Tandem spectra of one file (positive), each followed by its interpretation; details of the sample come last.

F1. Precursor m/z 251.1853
99.0803:52[C6H11O+] 117.0911:999[C6H13O2+] 121.1013:100[C9H13+] 123.1171:35 135.1016:33 175.1331:151[C9H19O3+] 251.1856:170[C12H27O5+ (precursor)]
-> C12H27O5+; most likely C12H26O5 as [M+H]+. No structure assigned. Class: Organooxygen compounds. Confidence 0.97. Retention 268 s.
Ranked candidates for C12H26O5 [M+H]+: CC(O)COCC(C)OC(C)COCC(C)O: 0.29; Tetrapropylene glycol, CC(O)COC(C)COC(C)COC(C)CO: 0.18; CC(O)COC(C)COCC(C)OCC(C)O: 0.17; 1-[2-[2-(2-hydroxypropoxy)propoxy]propoxy]propan-2-ol, CC(O)COCC(C)OCC(C)OCC(C)O: 0.09; 3-[3-[3-(3-hydroxypropoxy)propoxy]propoxy]propan-1-ol, OCCCOCCCOCCCOCCCO: 0.09; none of these: 0.18

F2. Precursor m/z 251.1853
99.0806:54[C6H11O+] 117.0911:999[C6H13O2+] 135.1017:38 175.1331:111[C9H19O3+] 251.1854:180[C12H27O5+ (precursor)]
-> Ion formula C12H27O5+; adduct and structure open. Class: Organooxygen compounds. Confidence 1.00. Retention 274 s.

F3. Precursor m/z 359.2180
86.0602:999[C4H8NO+] 95.0492:38 96.0809:265[C6H10N+] 97.0650:40[C6H9O+] 105.0701:40[C8H9+] 114.0914:491[C6H12NO+] 129.0913:230[C7H13O2+] 150.0914:141[C9H12NO+] 178.0867:163[C10H12NO2+] 178.1236:44[C11H16NO+] 186.1119:33 196.0957:42 206.1177:250 214.1076:107[C10H16NO4+] 215.1256:43 224.1288:390[C12H18NO3+] 228.1607:38 231.1019:46[C14H15O3+] 256.1544:476[C13H22NO4+] 268.3286:32 295.1184:41 359.2167:354[C17H31N2O6+ (precursor)]
-> C17H31N2O6+; most likely C17H30N2O6 as [M+H]+. No structure assigned. Class: Carboxylic acids and derivatives. Confidence 0.98. Retention 282 s.

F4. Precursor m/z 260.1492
83.0493:70[C5H7O+] 86.0602:930[C4H8NO+] 97.0649:49[C6H9O+] 100.0758:58[C5H10NO+] 101.0598:331[C5H9O2+] 111.0442:334[C6H7O2+] 115.0755:202[C6H11O2+] 118.0863:134[C5H12NO2+] 128.0707:33 129.0547:170[C6H9O3+] 143.0704:131[C7H11O3+] 150.0915:502[C9H12NO+] 152.1072:145[C9H14NO+] 161.0811:180[C7H13O4+] 170.1541:201[C10H20NO+] 178.0864:999[C10H12NO2+] 196.0970:314[C10H14NO3+] 198.1490:614[C11H20NO2+] 200.1283:105[C10H18NO3+] 215.1758:154 228.1233:538[C11H18NO4+] 260.1488:163[C12H22NO5+ (precursor)]
-> C12H22NO5+; most likely C12H21NO5 as [M+H]+. No structure assigned. Confidence 0.97. Retention 282 s.

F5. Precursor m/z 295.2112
101.0598:73[C5H9O2+] 103.0755:999[C5H11O2+] 117.0911:201[C6H13O2+] 161.1174:189[C8H17O3+] 295.2106:43[C14H31O6+ (precursor)]
-> C14H31O6+; most likely C14H30O6 as [M+H]+. No structure assigned. Class: Organooxygen compounds. Confidence 0.99. Retention 290 s.
Ranked candidates for C14H30O6 [M+H]+: CC(O)COC(C)COC(C)COC(C)COCCO (in silico): 0.14; CC(O)COCC(C)OCCOC(C)COCC(C)O: 0.03; none of these: 0.83

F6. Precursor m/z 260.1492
79.0544:32 87.0443:78[C4H7O2+] 96.0809:47[C6H10N+] 97.0649:148[C6H9O+] 100.0394:375[C4H6NO2+] 114.0665:32 114.0915:873[C6H12NO+] 115.0391:482[C5H7O3+] 129.0911:595[C7H13O2+] 146.1178:83[C7H16NO2+] 168.1021:242[C9H14NO2+] 169.1420:46 196.0970:258[C10H14NO3+] 214.1077:201[C10H16NO4+] 228.0897:220 228.1232:999[C11H18NO4+] 260.1508:154[C12H22NO5+ (precursor)]
-> C12H22NO5+; most likely C12H21NO5 as [M+H]+. No structure assigned. Class: Fatty Acyls. Confidence 0.98. Retention 306 s.

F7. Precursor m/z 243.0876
145.0762:6 172.0870:168[C10H10N3+] 174.1028:8 190.0976:8 198.0661:24[C11H8N3O+] 200.0818:40[C11H10N3O+] 216.0771:158[C11H10N3O2+] 218.0928:8 243.0877:999[C12H11N4O2+ (precursor)]
-> Neutral formula C12H10N4O2 ([M+H]+); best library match lumichrome, SMILES Cc1cc2nc3[nH]c(=O)[nH]c(=O)c3nc2cc1C. Class: Pteridines and derivatives. Retention 315 s.

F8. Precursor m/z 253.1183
133.0760:27[C8H9N2+] 134.0838:13 147.0554:22[C8H7N2O+] 147.1171:13[C11H15+] 161.0712:280[C9H9N2O+] 189.0661:56[C10H9N2O2+] 193.0974:94[C10H13N2O2+] 194.1051:78[C10H14N2O2+•] 221.0925:178[C11H13N2O3+] 253.1185:999[C12H17N2O4+ (precursor)]
-> C12H17N2O4+; most likely C12H16N2O4 as [M+H]+. No structure assigned. Confidence 0.99. Retention 338 s.
Ranked candidates for C12H16N2O4 [M+H]+: methyl 3-[5-(3-methoxy-3-oxopropyl)pyrazin-2-yl]propanoate, COC(=O)CCc1cnc(CCC(=O)OC)cn1: 0.11; none of these: 0.89

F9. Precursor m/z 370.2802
101.0598:61[C5H9O2+] 103.0754:999[C5H11O2+] 117.0911:261[C6H13O2+] 161.1174:322[C8H17O3+] 175.1326:92[C9H19O3+] 219.1587:64 353.1593:37 353.2537:197[C17H37O7+]
-> C17H40NO7+; most likely C17H36O7 as [M+NH4]+. No structure assigned. Class: Organooxygen compounds. Confidence 0.98. Retention 342 s.
Ranked candidates for C17H36O7 [M+NH4]+: CC(O)COC(C)COC(C)COC(C)COC(C)COCCO (in silico): 0.07; OCCCOCCCOCCCOCCCOCCOCCCO (in silico): 0.03; none of these: 0.90

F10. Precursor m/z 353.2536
101.0598:77[C5H9O2+] 103.0755:999[C5H11O2+] 109.0650:56[C7H9O+] 117.0910:243[C6H13O2+] 161.1172:161[C8H17O3+] 215.1078:36 229.1214:49 243.1376:60 247.1336:57 271.1334:74 275.1285:31 289.1436:86 307.1525:74 317.1390:36 335.1485:101
-> C17H37O7+; most likely C17H36O7 as [M+H]+. No structure assigned. Confidence 0.96. Retention 342 s.

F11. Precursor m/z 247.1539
91.0391:41[C3H7O3+] 113.0598:999[C6H9O2+] 124.0869:117 131.0704:624[C6H11O3+] 187.1115:53 189.1126:99[C9H17O4+] 201.1274:59 229.1230:59
-> C12H23O5+; most likely C12H22O5 as [M+H]+. No structure assigned. Confidence 0.91. Retention 343 s.

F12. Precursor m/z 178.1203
88.0215:27 91.0543:201[C7H7+] 119.0494:433[C8H7O+] 119.0860:18[C9H11+] 121.0046:56 130.0102:129 136.0754:14 149.0233:22 150.0270:137 150.0555:42 150.0912:15 178.1229:999[C11H16NO+ (precursor)]
-> Ion formula C11H16NO+; adduct and structure open. Confidence 0.92. Retention 348 s.

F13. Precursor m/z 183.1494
83.0494:109[C5H7O+] 84.0810:30 85.0650:31 100.0758:999[C5H10NO+] 113.9638:49 156.1386:408[C9H18NO+] 183.1495:68[C10H19N2O+ (precursor)]
-> Ion formula C10H19N2O+; adduct and structure open. Confidence 0.99. Retention 352 s.

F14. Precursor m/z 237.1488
93.0701:79[C7H9+] 107.0859:122[C8H11+] 109.0651:77[C7H9O+] 111.0444:77 119.0858:98[C9H11+] 131.0858:170[C10H11+] 133.1014:87[C10H13+] 135.0804:86[C9H11O+] 145.1017:175[C11H13+] 149.0967:89[C10H13O+] 159.1173:111[C12H15+] 161.0965:96[C11H13O+] 163.0757:80[C10H11O2+] 173.1329:513[C13H17+] 175.0758:83[C11H11O2+] 177.0921:128[C11H13O2+] 177.1278:868[C12H17O+] 191.1070:116[C12H15O2+] 191.1433:388[C13H19O+] 219.1021:93 219.1384:999[C14H19O2+] 237.1483:949[C14H21O3+ (precursor)]
-> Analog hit: parthenolide | C=C1C(=O)OC2C1CCC(C)=CCCC1(C)OC21 | [M+H]+ | delta -12.0000 | -C. So [M+H]+ of C14H20O3. The formula is firmer than the structure. Retention 355 s.

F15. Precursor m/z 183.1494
83.0494:106[C5H7O+] 84.0811:31 85.0650:39 100.0758:999[C5H10NO+] 113.9638:229 123.0805:43[C8H11O+] 131.9744:127 141.9586:36 156.1387:430[C9H18NO+] 159.9694:51 183.1497:80[C10H19N2O+ (precursor)]
-> C10H19N2O+; most likely C10H18N2O as [M+H]+. No structure assigned. Confidence 0.94. Retention 363 s.

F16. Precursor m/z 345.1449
162.0552:126[C9H8NO2+] 182.0814:48[C9H12NO3+] 189.0661:79[C10H9N2O2+] 201.1025:37[C12H13N2O+] 215.0827:40[C12H11N2O2+] 215.1182:42[C13H15N2O+] 229.0976:89[C13H13N2O2+] 239.1186:32[C15H15N2O+] 243.1130:64[C14H15N2O2+] 257.0925:90[C14H13N2O3+] 257.1285:94[C15H17N2O2+] 261.1596:36[C15H21N2O2+] 267.1132:58[C16H15N2O2+] 271.1078:91[C15H15N2O3+] 285.1232:169[C16H17N2O3+] 289.1544:155[C16H21N2O3+] 295.1072:61[C17H15N2O3+] 299.1381:94 313.1180:250[C17H17N2O4+] 317.1496:178[C17H21N2O4+] 327.1336:159[C18H19N2O4+] 345.1454:999[C18H21N2O5+ (precursor)]
-> C18H21N2O5+; most likely C18H20N2O5 as [M+H]+. No structure assigned. Confidence 0.83. Retention 364 s.

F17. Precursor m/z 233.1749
79.0546:173[C6H7+] 81.0701:906[C6H9+] 97.0650:341[C6H9O+] 99.0806:999[C6H11O+] 101.0962:127[C6H13O+] 115.0756:591[C6H11O2+] 117.0912:242[C6H13O2+] 119.0857:149[C9H11+] 145.1012:203[C11H13+] 147.1170:148[C11H15+] 157.1017:126 157.1226:733[C9H17O2+] 159.1170:135 163.1120:140[C11H15O+] 173.0964:232 173.1328:272 175.1120:364 187.1120:143 187.1481:171 197.1329:191 215.1436:384 233.1739:681[C12H25O4+ (precursor)]
-> Ion formula C12H25O4+; adduct and structure open. Confidence 0.99. Retention 380 s.

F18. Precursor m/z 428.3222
101.0600:87[C5H9O2+] 103.0755:999[C5H11O2+] 117.0547:51[C5H9O3+] 117.0912:366[C6H13O2+] 131.0704:101[C6H11O3+] 161.1173:415[C8H17O3+] 175.1328:97[C9H19O3+] 219.1592:111[C11H23O4+] 411.2944:117[C20H43O8+]
-> C20H46NO8+; most likely C20H42O8 as [M+NH4]+. No structure assigned. Class: Glycerolipids. Confidence 0.99. Retention 386 s.

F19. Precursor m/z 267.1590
87.0440:304[C4H7O2+] 105.0698:266[C8H9+] 107.0854:290[C8H11+] 119.0856:240[C9H11+] 121.1012:302[C9H13+] 123.0803:195[C8H11O+] 133.1010:237[C10H13+] 145.1012:234[C11H13+] 147.0807:220[C10H11O+] 147.1168:210[C11H15+] 151.0755:239[C9H11O2+] 161.0956:218[C11H13O+] 163.1118:393[C11H15O+] 189.1278:282[C13H17O+] 193.0868:290[C11H13O3+] 203.1436:304[C14H19O+] 207.1011:210[C12H15O3+] 213.1267:259[C15H17O+] 221.1543:220[C14H21O2+] 231.1379:428[C15H19O2+] 249.1485:563[C15H21O3+] 267.1581:999[C15H23O4+ (precursor)]
-> Ion formula C15H23O4+; adduct and structure open. Confidence 1.00. Retention 402 s.

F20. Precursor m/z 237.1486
91.0541:69[C7H7+] 107.0856:95[C8H11+] 109.0649:71[C7H9O+] 109.1014:82[C8H13+] 119.0856:72[C9H11+] 121.0648:71[C8H9O+] 121.1013:80[C9H13+] 123.0807:72[C8H11O+] 131.0855:121[C10H11+] 133.1014:180[C10H13+] 135.0804:117[C9H11O+] 149.0963:114[C10H13O+] 159.1171:213[C12H15+] 163.0756:103[C10H11O2+] 173.1324:97[C13H17+] 177.0912:79[C11H13O2+] 177.1276:214[C12H17O+] 179.1432:122[C12H19O+] 191.1430:487[C13H19O+] 219.1035:70 219.1383:243[C14H19O2+] 237.1486:999[C14H21O3+ (precursor)]
-> C14H21O3+; most likely C14H20O3 as [M+H]+. No structure assigned. Confidence 0.87. Retention 403 s.

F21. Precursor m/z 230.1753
107.0856:41[C8H11+] 109.1013:64[C8H13+] 111.0806:64[C7H11O+] 119.0857:69[C9H11+] 121.1013:286[C9H13+] 135.1170:60[C10H15+] 137.0963:348[C9H13O+] 149.1328:228[C11H17+] 153.1279:38 159.1174:43[C12H15+] 177.1277:378[C12H17O+] 195.1383:999[C12H19O2+] 213.1488:124[C12H21O3+]
-> C12H24NO3+; most likely C12H20O3 as [M+NH4]+. No structure assigned. Class: Lactones. Confidence 0.97. Retention 408 s.

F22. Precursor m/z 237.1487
81.0701:60[C6H9+] 83.0494:157[C5H7O+] 105.0700:41[C8H9+] 107.0857:49[C8H11+] 111.0442:999[C6H7O2+] 119.0857:150[C9H11+] 121.1013:189[C9H13+] 131.0857:48[C10H11+] 133.1012:86[C10H13+] 157.1011:57[C12H13+] 159.1171:191[C12H15+] 161.0965:63[C11H13O+] 163.0757:38 173.1329:48[C13H17+] 177.0917:42[C11H13O2+] 177.1277:115[C12H17O+] 179.1069:110[C11H15O2+] 183.1170:52[C14H15+] 191.1429:38 201.1274:52[C14H17O+] 219.1383:177[C14H19O2+] 237.1484:102[C14H21O3+ (precursor)]
-> C14H21O3+; most likely C14H20O3 as [M+H]+. No structure assigned. Confidence 0.89. Retention 419 s.

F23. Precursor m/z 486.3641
101.0599:131[C5H9O2+] 103.0755:999[C5H11O2+] 115.0754:117[C6H11O2+] 117.0549:93[C5H9O3+] 117.0912:530[C6H13O2+] 131.0706:106[C6H11O3+] 140.0683:136 161.1174:553[C8H17O3+] 175.1330:196[C9H19O3+] 219.1591:210[C11H23O4+] 441.8621:30 447.3442:42 448.3590:31 455.3113:31 469.3392:97[C23H49O9+]
-> C23H52NO9+; most likely C23H48O9 as [M+NH4]+. No structure assigned. Confidence 0.97. Retention 427 s.

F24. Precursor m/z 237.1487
81.0703:58[C6H9+] 83.0494:54 93.0701:74[C7H9+] 95.0856:81[C7H11+] 107.0857:209[C8H11+] 109.1013:77[C8H13+] 117.0700:61 119.0855:68[C9H11+] 121.1014:115[C9H13+] 131.0860:67[C10H11+] 133.1014:129[C10H13+] 135.0806:999[C9H11O+] 149.0960:78[C10H13O+] 159.1168:73[C12H15+] 173.1326:200[C13H17+] 175.1120:69[C12H15O+] 177.0912:57[C11H13O2+] 177.1278:106[C12H17O+] 191.1433:953[C13H19O+] 205.1226:124 219.1386:119[C14H19O2+] 237.1486:880[C14H21O3+ (precursor)]
-> Level 3: related to the [M+H]+ ion of Terrecyclic Acid, C=C1C(=O)CC2C3CCC(C(=O)O)C12CC3(C)C, with -C (-12.0000 Da). That gives C14H20O3 ([M+H]+). The link is tentative. Retention 428 s.

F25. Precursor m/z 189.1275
91.0540:40[C7H7+] 95.0492:25[C6H7O+] 95.0856:27[C7H11+] 105.0335:89[C7H5O+] 105.0699:81[C8H9+] 107.0856:26[C8H11+] 119.0859:161[C9H11+] 129.0695:31[C10H9+] 131.0860:36[C10H11+] 133.1015:88[C10H13+] 143.0858:91[C11H11+] 145.1016:177[C11H13+] 147.0804:130[C10H11O+] 147.1169:213[C11H15+] 156.0939:166[C12H12+•] 159.1173:80[C12H15+] 161.0958:86[C11H13O+] 161.1331:75[C12H17+] 166.0292:30 171.1172:439[C13H15+] 174.1039:46[C12H14O+•] 189.1276:999[C13H17O+ (precursor)]
-> Ion formula C13H17O+; adduct and structure open. Confidence 1.00. Retention 434 s.

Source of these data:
Source: Pseudo-nitzschia subpacifica
Mass spectrometer: Q-Exactive
Study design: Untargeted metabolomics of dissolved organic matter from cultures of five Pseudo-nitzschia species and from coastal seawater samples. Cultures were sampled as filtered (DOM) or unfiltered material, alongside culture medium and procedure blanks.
Extract: filtered (DOM)
Material: culture dissolved organic matter
Title: Pseudonitzschia Metabolomes
